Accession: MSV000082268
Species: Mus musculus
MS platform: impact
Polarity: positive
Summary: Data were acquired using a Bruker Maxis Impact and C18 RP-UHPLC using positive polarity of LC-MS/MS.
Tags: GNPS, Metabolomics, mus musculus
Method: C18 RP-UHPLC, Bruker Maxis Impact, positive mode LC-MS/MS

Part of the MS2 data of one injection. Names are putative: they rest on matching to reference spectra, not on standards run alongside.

{"spectrum_id": "F1", "selected_ion_mz": 345.2128, "charge_state": "1+", "rt_s": 144, "mzs": [72.081, 86.097, 87.057, 96.081, 110.072, 124.076, 127.086, 130.087, 132.101, 136.076, 141.101, 142.085, 152.070, 155.118, 169.096, 173.127, 183.112, 186.122, 187.124, 200.140, 201.125, 311.155], "intensities": [19, 32, 10, 8, 18, 14, 60, 12, 19, 11, 88, 9, 23, 24, 40, 9, 14, 100, 11, 28, 12, 17], "annotation": ["C4H10N+", "C5H12N+", "", "C6H10N+", "", "C7H10NO+", "C6H11N2O+", "", "C6H14NO2+", "C8H10NO+", "C7H13N2O+", "", "C8H10NO2+", "C8H15N2O+", "C8H13N2O2+", "C8H17N2O2+", "C9H15N2O2+", "C8H16N3O2+", "", "", "C12H15N3+•", ""]}
Assignment: Ion C15H29N4O5+, likely [M+H]+ of C15H28N4O5; structure open. Estimated probability 0.98.
Chance of each structure for C15H28N4O5 [M+H]+: Asn-Val-Leu, CC(C)CC(NC(=O)C(NC(=O)C(N)CC(N)=O)C(C)C)C(=O)O, p=19%; Asn-Val-Ile, CCC(C)C(NC(=O)C(NC(=O)C(N)CC(N)=O)C(C)C)C(=O)O, p=5%; something else, p=76%

{"spectrum_id": "F2", "selected_ion_mz": 318.2016, "charge_state": "1+", "rt_s": 145, "mzs": [70.064, 72.081, 86.096, 87.056, 102.093, 103.054, 110.072, 114.091, 120.079, 128.109, 129.102, 130.091, 132.102, 136.073, 141.101, 147.115, 159.112, 160.115, 173.127, 187.108, 199.179, 231.163], "intensities": [1, 14, 7, 4, 2, 1, 6, 16, 3, 1, 1, 1, 1, 2, 1, 2, 100, 6, 5, 2, 3, 1], "annotation": ["", "C4H10N+", "C5H12N+", "", "", "", "C5H8N3+", "C6H12NO+", "", "", "", "", "", "", "", "", "C7H15N2O2+", "", "C8H17N2O2+", "", "", ""]}
Assignment: Ion C14H28N3O5+, likely [M+H]+ of C14H27N3O5; structure open. Estimated probability 1.00.
Chance of each structure for C14H27N3O5 [M+H]+: Ser-Val-Leu, CC(C)CC(NC(=O)C(NC(=O)C(N)CO)C(C)C)C(=O)O, p=14%; Ser-Val-Ile, CCC(C)C(NC(=O)C(NC(=O)C(N)CO)C(C)C)C(=O)O, p=7%; something else, p=79%

{"spectrum_id": "F3", "selected_ion_mz": 288.1908, "charge_state": "1+", "rt_s": 147, "mzs": [72.081, 73.088, 86.097, 118.087, 119.050, 120.080, 129.101, 130.102, 132.101, 136.076, 143.116, 147.112, 157.097, 199.084, 231.169, 244.168], "intensities": [32, 2, 17, 2, 2, 3, 100, 5, 10, 3, 2, 2, 4, 2, 2, 3], "annotation": ["C4H10N+", "", "", "", "", "", "C6H13N2O+", "", "C6H14NO2+", "", "", "", "C7H13N2O2+", "", "", ""]}
Assignment: Ion C13H26N3O4+, likely [M+H]+ of C13H25N3O4; structure open. Estimated probability 0.99.
Chance of each structure for C13H25N3O4 [M+H]+: Gly-Val-Leu, CC(C)CC(NC(=O)C(NC(=O)CN)C(C)C)C(=O)O, p=32%; Gly-Val-Ile, CCC(C)C(NC(=O)C(NC(=O)CN)C(C)C)C(=O)O, p=7%; something else, p=61%

{"spectrum_id": "F4", "selected_ion_mz": 279.1696, "charge_state": "1+", "rt_s": 172, "mzs": [69.071, 84.045, 84.081, 86.097, 87.100, 103.053, 109.065, 110.071, 120.080, 121.084, 146.055, 149.021, 149.060, 166.085, 170.057, 257.041], "intensities": [8, 2, 2, 100, 4, 6, 1, 7, 60, 5, 2, 2, 3, 10, 2, 2], "annotation": ["", "C4H6NO+", "C5H10N+", "C5H12N+", "", "", "", "", "C8H10N+", "", "", "", "", "C9H12NO2+", "", ""]}
Assignment: [M+H]+, C15H22N2O3, CC(C)CC(N)C(=O)NC(Cc1ccccc1)C(=O)O, H-Leu-Phe-OH [level 2] A positional isomer or stereoisomer could give the same spectrum.

{"spectrum_id": "F5", "selected_ion_mz": 302.2065, "charge_state": "1+", "rt_s": 181, "mzs": [69.071, 75.057, 84.080, 86.096, 87.100, 102.092, 110.070, 120.080, 123.116, 129.101, 132.100, 133.104, 143.117, 144.120, 145.048, 171.112, 189.122, 202.105, 213.045, 231.053, 245.183], "intensities": [3, 2, 1, 73, 3, 2, 1, 3, 1, 2, 10, 1, 100, 8, 1, 3, 4, 2, 2, 2, 1], "annotation": ["", "", "", "C5H12N+", "", "", "", "", "", "", "", "", "C7H15N2O+", "", "", "", "C8H17N2O3+", "", "", "", ""]}
Assignment: Ion C14H28N3O4+, likely [M+H]+ of C14H27N3O4; structure open. Estimated probability 0.99.
Chance of each structure for C14H27N3O4 [M+H]+: Gly-Ile-Ile, CCC(C)C(NC(=O)C(NC(=O)CN)C(C)CC)C(=O)O, p=17%; Gly-Leu-Ile, CCC(C)C(NC(=O)C(CC(C)C)NC(=O)CN)C(=O)O, p=5%; Gly-Ile-Leu, CCC(C)C(NC(=O)CN)C(=O)NC(CC(C)C)C(=O)O, p=4%; something else, p=74%

{"spectrum_id": "F6", "selected_ion_mz": 316.2225, "charge_state": "1+", "rt_s": 184, "mzs": [86.097, 87.100, 107.049, 110.072, 120.080, 130.064, 132.101, 133.103, 140.079, 143.084, 149.057, 157.133, 158.139, 175.099, 185.128, 201.123, 203.139, 245.187], "intensities": [100, 10, 4, 7, 8, 2, 48, 9, 2, 3, 3, 46, 5, 3, 12, 4, 18, 3], "annotation": ["C5H12N+", "", "C7H7O+", "", "C8H10N+", "", "C6H14NO2+", "", "", "", "", "C8H17N2O+", "", "", "C9H17N2O2+", "", "C9H19N2O3+", ""]}
Assignment: Ion C15H30N3O4+, likely [M+H]+ of C15H29N3O4; structure open. Estimated probability 0.97.
Chance of each structure for C15H29N3O4 [M+H]+: Leu-Ala-Leu, CC(C)CC(N)C(=O)NC(C)C(=O)NC(CC(C)C)C(=O)O, p=13%; something else, p=87%

{"spectrum_id": "F7", "selected_ion_mz": 442.2699, "charge_state": "1+", "rt_s": 185, "mzs": [72.081, 86.097, 107.049, 120.080, 129.101, 149.059, 173.093, 186.123, 203.104, 205.132, 206.117, 207.119, 215.138, 220.133, 223.143, 276.206, 277.191, 278.194, 294.216, 425.245, 426.245, 442.270], "intensities": [4, 5, 11, 3, 3, 5, 2, 2, 2, 18, 100, 13, 3, 8, 5, 10, 16, 3, 10, 9, 2, 27], "annotation": ["C4H10N+", "C5H12N+", "C7H7O+", "", "", "C9H9O2+", "", "", "", "C12H17N2O+", "C12H16NO2+", "", "", "C13H18NO2+", "C12H19N2O2+", "C16H26N3O+", "C16H25N2O2+", "", "C16H28N3O2+", "", "", "precursor"]}
Assignment: Ion C25H36N3O4+, likely [M+H]+ of C25H35N3O4; structure open. Estimated probability 0.86.
Chance of each structure for C25H35N3O4 [M+H]+: NCCCCN(CCCNC(=O)CCc1ccc(O)cc1)C(=O)CCc1ccc(O)cc1 (in silico), p=11%; O=C(CCc1ccc(O)cc1)NCCCCNCCCNC(=O)CCc1ccc(O)cc1 (in silico), p=5%; something else, p=84%

{"spectrum_id": "F8", "selected_ion_mz": 344.2534, "charge_state": "1+", "rt_s": 189, "mzs": [70.066, 72.082, 86.097, 87.100, 110.071, 120.080, 132.099, 165.017, 166.071, 183.027, 183.148, 185.164, 186.165, 187.089, 187.142, 213.159, 229.155, 230.156, 233.151, 242.124, 245.185, 285.078], "intensities": [19, 22, 100, 7, 7, 6, 5, 38, 16, 5, 6, 59, 6, 11, 8, 5, 59, 12, 6, 16, 9, 9], "annotation": ["", "", "C5H12N+", "", "C5H8N3+", "C8H10N+", "", "C8H5O4+", "", "", "C10H19N2O+", "C10H21N2O+", "", "", "", "C11H21N2O2+", "C11H21N2O3+", "", "", "C11H18N2O4+•", "C12H25N2O3+", ""]}
Assignment: Ion C17H34N3O4+, likely [M+H]+ of C17H33N3O4; structure open. Estimated probability 0.94.

{"spectrum_id": "F9", "selected_ion_mz": 342.2380, "charge_state": "1+", "rt_s": 191, "mzs": [70.065, 72.082, 86.097, 98.060, 99.063, 110.071, 120.080, 126.052, 130.066, 132.097, 136.075, 159.091, 165.021, 183.149, 184.151, 185.164, 195.087, 199.106, 211.141, 215.139, 229.154, 230.155], "intensities": [12, 6, 20, 3, 2, 8, 9, 3, 3, 2, 5, 3, 2, 17, 2, 9, 4, 3, 3, 3, 100, 12], "annotation": ["C4H8N+", "", "C5H12N+", "C5H8NO+", "", "", "", "", "", "", "", "", "", "C10H19N2O+", "", "", "", "", "", "", "C11H21N2O3+", ""]}
Assignment: C17H31N3O4, [M+H]+: diprotin A or an isomer (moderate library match). CCC(C)C(N)C(=O)N1CCCC1C(=O)NC(C(=O)O)C(C)CC

{"spectrum_id": "F10", "selected_ion_mz": 360.2124, "charge_state": "1+", "rt_s": 191, "mzs": [86.096, 110.070, 120.079, 136.075, 138.094, 141.100, 155.121, 156.101, 166.087, 167.092, 175.115, 181.133, 183.110, 184.097, 187.144, 200.140, 201.123, 202.123, 223.154, 225.097, 229.120, 283.105], "intensities": [31, 14, 19, 13, 6, 14, 12, 26, 13, 6, 7, 7, 12, 8, 7, 8, 100, 6, 6, 17, 9, 10], "annotation": ["C5H12N+", "", "", "C8H10NO+", "", "", "", "C8H14NO2+", "", "", "", "C10H17N2O+", "", "C9H14NO3+", "C9H19N2O2+", "", "C9H17N2O3+", "C13H16NO+", "C10H23O5+", "C11H15NO4+•", "", ""]}
Assignment: Ion C16H30N3O6+, likely [M+H]+ of C16H29N3O6; structure open. Estimated probability 0.94.

{"spectrum_id": "F11", "selected_ion_mz": 599.3394, "charge_state": "1+", "rt_s": 200, "mzs": [70.066, 86.097, 141.102, 157.132, 169.096, 170.099, 185.127, 201.123, 203.138, 229.117, 229.153, 254.186, 274.174, 282.180, 283.182, 326.171, 327.173, 371.229, 372.232, 397.207, 398.209, 510.291], "intensities": [7, 10, 35, 6, 100, 10, 10, 36, 17, 15, 4, 10, 4, 30, 6, 30, 6, 47, 8, 25, 6, 5], "annotation": ["", "C5H12N+", "C7H13N2O+", "C8H17N2O+", "C8H13N2O2+", "", "C9H17N2O2+", "C9H17N2O3+", "C9H19N2O3+", "", "C11H21N2O3+", "C13H24N3O2+", "C12H24N3O4+", "C14H24N3O3+", "", "C15H24N3O5+", "", "", "", "C18H29N4O6+", "", "C24H40N5O7+"]}
Assignment: Ion C27H47N6O9+, likely [M+H]+ of C27H46N6O9; structure open. Estimated probability 0.99.

{"spectrum_id": "F12", "selected_ion_mz": 550.3237, "charge_state": "1+", "rt_s": 203, "mzs": [86.096, 120.080, 145.096, 146.099, 166.085, 173.091, 174.094, 185.164, 186.167, 197.127, 213.159, 214.162, 215.139, 237.122, 268.165, 270.180, 296.197, 297.200, 314.206, 338.170, 339.239, 367.234], "intensities": [23, 13, 73, 6, 43, 64, 5, 100, 12, 11, 66, 9, 8, 29, 6, 5, 31, 6, 28, 15, 6, 14], "annotation": ["C5H12N+", "C8H10N+", "C6H13N2O2+", "", "C9H12NO2+", "C7H13N2O3+", "", "C10H21N2O+", "", "C10H17N2O2+", "C11H21N2O2+", "", "C10H19N2O3+", "C12H17N2O3+", "C13H22N3O3+", "C13H24N3O3+", "C15H26N3O3+", "", "C15H28N3O4+", "C16H24N3O5+", "", "C18H31N4O4+"]}
Assignment: Ion C27H44N5O7+, likely [M+H]+ of C27H43N5O7; structure open. Estimated probability 0.99.
Chance of each structure for C27H43N5O7 [M+H]+: CC(C)CC(NC(=O)C(N)C(C)C)C(=O)NC(C(=O)NC(C)C(=O)NC(Cc1ccccc1)C(=O)O)C(C)O (in silico), p=14%; something else, p=86%

{"spectrum_id": "F13", "selected_ion_mz": 704.3615, "charge_state": "1+", "rt_s": 204, "mzs": [101.071, 120.080, 132.101, 165.101, 173.090, 201.086, 209.090, 229.154, 230.157, 259.107, 276.133, 277.136, 339.202, 340.188, 348.155, 349.156, 365.182, 366.186, 448.219, 476.214, 477.217, 704.361], "intensities": [9, 58, 10, 30, 27, 78, 9, 100, 16, 9, 72, 13, 17, 12, 36, 7, 33, 7, 7, 34, 8, 8], "annotation": ["C4H9N2O+", "C8H10N+", "C6H14NO2+", "C9H13N2O+", "C7H13N2O3+", "", "C10H13N2O3+", "C11H21N2O3+", "", "C14H15N2O3+", "C14H18N3O3+", "", "C16H27N4O4+", "", "", "", "", "", "", "C22H30N5O7+", "", "precursor"]}
Assignment: Ion C33H50N7O10+, likely [M+H]+ of C33H49N7O10; structure open. Estimated probability 0.97.

{"spectrum_id": "F14", "selected_ion_mz": 532.2909, "charge_state": "1+", "rt_s": 217, "mzs": [86.096, 120.081, 126.022, 159.090, 159.113, 199.145, 203.079, 208.061, 215.082, 223.150, 227.143, 229.155, 253.156, 293.190, 317.223, 335.234, 336.238, 353.247, 460.250, 461.254, 478.261, 479.262], "intensities": [18, 18, 41, 19, 13, 16, 59, 18, 25, 13, 21, 17, 13, 14, 26, 100, 31, 26, 84, 29, 37, 14], "annotation": ["C5H12N+", "C8H10N+", "C2H8NO3S+", "", "", "", "", "", "", "C14H23S+", "C16H19O+", "", "C18H21O+", "C18H29OS+", "", "C24H31O+", "", "C24H33O2+", "C26H38NO4S+", "", "C26H40NO5S+", ""]}
Assignment: Ion C26H46NO8S+, likely [M+H]+ of C26H45NO8S; structure open. Class: Steroids and steroid derivatives. Estimated probability 0.92.

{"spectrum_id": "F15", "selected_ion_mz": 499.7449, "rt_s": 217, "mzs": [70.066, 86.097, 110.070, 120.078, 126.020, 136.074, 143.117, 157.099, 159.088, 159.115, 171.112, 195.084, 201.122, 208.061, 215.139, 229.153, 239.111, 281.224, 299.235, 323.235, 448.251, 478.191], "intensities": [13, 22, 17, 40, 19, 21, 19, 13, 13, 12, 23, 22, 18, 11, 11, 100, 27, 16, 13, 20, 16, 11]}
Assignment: No annotation.

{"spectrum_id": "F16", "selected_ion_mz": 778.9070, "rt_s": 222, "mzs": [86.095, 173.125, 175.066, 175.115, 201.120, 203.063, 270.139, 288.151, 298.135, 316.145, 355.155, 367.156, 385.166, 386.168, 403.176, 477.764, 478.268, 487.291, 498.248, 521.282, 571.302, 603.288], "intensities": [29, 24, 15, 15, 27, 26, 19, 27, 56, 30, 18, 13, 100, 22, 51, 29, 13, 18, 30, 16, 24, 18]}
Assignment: Unassigned.

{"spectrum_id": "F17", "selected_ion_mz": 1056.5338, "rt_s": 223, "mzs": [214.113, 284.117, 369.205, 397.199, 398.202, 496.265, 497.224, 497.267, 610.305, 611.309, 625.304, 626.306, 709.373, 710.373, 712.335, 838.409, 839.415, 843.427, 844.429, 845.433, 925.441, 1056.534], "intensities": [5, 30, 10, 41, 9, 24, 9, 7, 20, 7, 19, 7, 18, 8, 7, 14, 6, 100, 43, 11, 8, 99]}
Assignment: No annotation.

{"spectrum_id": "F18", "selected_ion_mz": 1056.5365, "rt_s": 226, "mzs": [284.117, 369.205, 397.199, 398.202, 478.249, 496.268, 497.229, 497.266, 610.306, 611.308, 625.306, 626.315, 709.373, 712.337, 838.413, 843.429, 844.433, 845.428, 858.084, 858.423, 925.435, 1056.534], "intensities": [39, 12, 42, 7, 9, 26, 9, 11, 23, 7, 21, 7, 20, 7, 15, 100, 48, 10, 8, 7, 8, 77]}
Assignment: No confident match or formula.

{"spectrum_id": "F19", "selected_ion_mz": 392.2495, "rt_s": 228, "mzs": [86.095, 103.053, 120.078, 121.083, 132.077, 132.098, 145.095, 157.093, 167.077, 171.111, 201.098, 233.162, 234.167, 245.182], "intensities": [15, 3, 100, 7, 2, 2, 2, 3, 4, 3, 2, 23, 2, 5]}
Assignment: Not annotated.

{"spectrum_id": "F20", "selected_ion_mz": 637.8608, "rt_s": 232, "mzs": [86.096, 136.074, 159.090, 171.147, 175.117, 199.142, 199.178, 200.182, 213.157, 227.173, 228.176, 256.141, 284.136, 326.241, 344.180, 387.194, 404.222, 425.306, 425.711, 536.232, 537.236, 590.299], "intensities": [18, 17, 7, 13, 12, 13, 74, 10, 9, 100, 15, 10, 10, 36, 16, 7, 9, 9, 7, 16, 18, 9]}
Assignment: Not annotated.

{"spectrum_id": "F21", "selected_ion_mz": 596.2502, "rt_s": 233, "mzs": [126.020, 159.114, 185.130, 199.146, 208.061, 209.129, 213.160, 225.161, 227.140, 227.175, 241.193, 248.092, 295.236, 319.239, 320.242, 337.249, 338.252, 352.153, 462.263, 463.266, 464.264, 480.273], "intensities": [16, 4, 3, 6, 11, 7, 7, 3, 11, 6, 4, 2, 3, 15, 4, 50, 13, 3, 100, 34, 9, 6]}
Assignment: Unassigned.

{"spectrum_id": "F22", "selected_ion_mz": 677.3634, "charge_state": "1+", "rt_s": 235, "mzs": [70.065, 86.096, 120.079, 127.084, 150.057, 155.079, 156.084, 177.100, 199.177, 205.093, 227.171, 274.152, 297.123, 298.125, 302.146, 303.150, 320.158, 354.145, 451.196, 452.199, 453.195, 536.231], "intensities": [3, 5, 14, 5, 7, 38, 3, 5, 8, 6, 3, 8, 22, 5, 33, 7, 4, 6, 100, 26, 8, 7], "annotation": ["", "C5H12N+", "", "", "", "C5H9N5O+•", "", "", "", "", "", "", "", "", "", "", "C16H22N3O4+", "", "C16H31N6O7S+", "", "", ""]}
Assignment: Ion C33H53N6O7S+, likely [M+H]+ of C33H52N6O7S; structure open. Estimated probability 0.91.

{"spectrum_id": "F23", "selected_ion_mz": 1031.5818, "charge_state": "1+", "rt_s": 239, "mzs": [126.022, 126.052, 138.053, 204.084, 229.151, 303.169, 337.249, 338.252, 355.261, 373.270, 397.241, 462.263, 463.269, 464.271, 480.273, 481.278, 482.277, 483.274, 498.287, 499.289, 500.297, 516.294], "intensities": [8, 3, 2, 7, 9, 2, 7, 3, 6, 3, 4, 46, 12, 3, 100, 28, 6, 3, 14, 5, 3, 9], "annotation": ["C2H8NO3S+", "", "", "C12H14NS+", "", "", "", "", "C24H35O2+", "", "", "", "", "", "", "", "", "", "", "", "", ""]}
Assignment: The ion is C52H91N2O14S2+. Estimated probability 1.00.
Chance of each structure for C26H45NO7S [2M+H]+: taurohyocholic acid, CC(CCC(=O)NCCS(=O)(=O)O)C1CCC2C3C(O)C(O)C4CC(O)CCC4(C)C3CCC12C, p=30%; something else, p=70%

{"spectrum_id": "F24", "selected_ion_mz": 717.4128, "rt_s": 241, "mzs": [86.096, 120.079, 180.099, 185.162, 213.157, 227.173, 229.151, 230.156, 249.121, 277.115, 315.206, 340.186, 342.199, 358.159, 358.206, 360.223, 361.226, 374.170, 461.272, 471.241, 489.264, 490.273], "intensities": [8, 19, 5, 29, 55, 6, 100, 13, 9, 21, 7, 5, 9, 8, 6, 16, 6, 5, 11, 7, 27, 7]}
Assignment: No confident match or formula.

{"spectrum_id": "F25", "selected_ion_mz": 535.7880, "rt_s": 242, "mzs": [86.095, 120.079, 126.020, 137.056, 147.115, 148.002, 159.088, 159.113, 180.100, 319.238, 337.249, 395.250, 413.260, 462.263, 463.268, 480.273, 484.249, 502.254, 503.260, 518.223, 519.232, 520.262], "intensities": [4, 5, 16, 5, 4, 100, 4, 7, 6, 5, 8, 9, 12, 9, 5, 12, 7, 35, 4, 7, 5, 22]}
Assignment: No confident match or formula.
